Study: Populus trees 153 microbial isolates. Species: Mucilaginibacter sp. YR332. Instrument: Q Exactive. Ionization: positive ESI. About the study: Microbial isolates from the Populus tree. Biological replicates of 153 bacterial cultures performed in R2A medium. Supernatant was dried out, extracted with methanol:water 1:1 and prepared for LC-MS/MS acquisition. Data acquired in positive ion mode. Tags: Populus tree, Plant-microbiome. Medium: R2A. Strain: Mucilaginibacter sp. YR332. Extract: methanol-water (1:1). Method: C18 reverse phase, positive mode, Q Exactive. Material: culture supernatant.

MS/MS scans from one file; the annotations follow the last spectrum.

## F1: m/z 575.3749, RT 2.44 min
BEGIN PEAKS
201.1237 <1.00> (C9H17N2O3+)
375.2611 <0.49> (C17H35N4O5+)
401.2404 <0.35> (C18H33N4O6+)
175.1446 <0.15> (C8H19N2O2+)
257.1501 <0.10> (C12H21N2O4+)
183.1132 <0.08> (C9H15N2O2+)
283.1292 <0.08> (C13H19N2O5+)
376.2646 <0.07>
575.3769 <0.06> (precursor)
165.1027 <0.05> (C9H13N2O+)
END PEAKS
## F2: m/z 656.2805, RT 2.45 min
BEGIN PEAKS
656.2812 <1.00> (precursor)
414.1566 <0.29>
496.1629 <0.27> (C30H21F3N3O+)
638.2715 <0.11> (C32H35F3N7O4+)
397.1533 <0.06> (C23H20F3N2O+)
315.0633 <0.05>
415.1574 <0.05>
379.1418 <0.05>
468.1662 <0.05>
397.1293 <0.05> (C23H17N4O3+)
END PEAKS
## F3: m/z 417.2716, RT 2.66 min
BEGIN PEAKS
243.1346 <1.00> (C11H19N2O4+)
201.1238 <0.64> (C9H17N2O3+)
175.1445 <0.10> (C8H19N2O2+)
257.1502 <0.09> (C12H21N2O4+)
144.1023 <0.08> (C7H14NO2+)
244.1381 <0.07>
165.1027 <0.05> (C9H13N2O+)
102.0916 <0.05> (C5H12NO+)
202.1273 <0.03>
154.0866 <0.02>
END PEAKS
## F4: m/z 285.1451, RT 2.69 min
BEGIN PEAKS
241.1551 <1.00> (C12H21N2O3+)
181.1339 <0.64> (C10H17N2O+)
126.0916 <0.54> (C7H12NO+)
199.1444 <0.46> (C10H19N2O2+)
164.1073 <0.43> (C10H14NO+)
182.1179 <0.41> (C10H16NO2+)
128.1072 <0.35> (C7H14NO+)
245.1289 <0.31>
195.1495 <0.22> (C11H19N2O+)
223.1446 <0.13> (C12H19N2O2+)
END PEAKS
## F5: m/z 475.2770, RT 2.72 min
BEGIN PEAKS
301.1400 <1.00> (C13H21N2O6+)
201.1236 <0.69> (C9H17N2O3+)
283.1294 <0.35> (C13H19N2O5+)
257.1500 <0.11> (C12H21N2O4+)
302.1434 <0.09>
175.1444 <0.08> (C8H19N2O2+)
165.1026 <0.07> (C9H13N2O+)
154.0865 <0.05> (C8H12NO2+)
184.0971 <0.04> (C9H14NO3+)
202.1272 <0.04>
END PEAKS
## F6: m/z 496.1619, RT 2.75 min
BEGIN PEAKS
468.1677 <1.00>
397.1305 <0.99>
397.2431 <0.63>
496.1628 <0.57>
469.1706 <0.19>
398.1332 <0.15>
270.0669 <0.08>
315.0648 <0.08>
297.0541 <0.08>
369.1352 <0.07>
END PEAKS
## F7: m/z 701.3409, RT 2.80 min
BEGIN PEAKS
684.3154 <1.00> (C36H45ClF2N5O4+)
685.3182 <0.28>
496.1625 <0.10>
414.1569 <0.10>
666.3048 <0.06> (C36H43ClF2N5O3+)
425.1853 <0.05>
442.1881 <0.04>
END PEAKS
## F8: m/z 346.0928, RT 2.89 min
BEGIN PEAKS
300.0874 <1.00> (C16H14NO5+)
282.0768 <0.31> (C16H12NO4+)
301.0908 <0.12>
254.0818 <0.11> (C15H12NO3+)
346.0930 <0.04> (precursor)
283.0801 <0.03>
199.1809 <0.02>
328.0827 <0.02>
END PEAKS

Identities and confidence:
F1 (575.3749): C26H51N6O8+; most likely C26H50N6O8 as [M+H]+. No structure assigned. Likely class: Fatty Acyls.
Structure candidates for C26H50N6O8 [M+H]+, most likely first: CCC(=O)N(O)CCCCCNC(=O)CCC(=O)N(O)CCCCCNC(=O)CCC(=O)N(O)CCCCCN, p=0.45 | CC(=O)N(O)CCCCCCNC(=O)CCC(=O)N(O)CCCCCNC(=O)CCC(=O)N(O)CCCCCN (in silico), p=0.05 | none of these, p=0.50
F2 (656.2805): Best formula C32H36F3N7O5 as [M+H]+; not identified further.
F3 (417.2716): C19H37N4O6+; most likely C19H36N4O6 as [M+H]+. No structure assigned. Likely class: Fatty Acyls.
Structure candidates for C19H36N4O6 [M+H]+, most likely first: CCC(=O)NCCCCCN(O)C(=O)CCC(=O)NCCCCCN(O)C(C)=O (in silico), p=0.09 | CCC(=O)N(O)CCCCCNC(=O)CCC(=O)N(O)CCCCCNC(C)=O (in silico), p=0.05 | none of these, p=0.86
F4 (285.1451): Composition C13H21N2O5+; not identified further.
F5 (475.2770): C21H39N4O8+; most likely C21H38N4O8 as [M+H]+. No structure assigned. Likely class: Fatty Acyls.
F6 (496.1619): No confident match or formula.
F7 (701.3409): Level 4: C36H48ClF2N6O4+.
F8 (346.0928): C17H16NO7+; most likely C17H15NO7 as [M+H]+. No structure assigned.
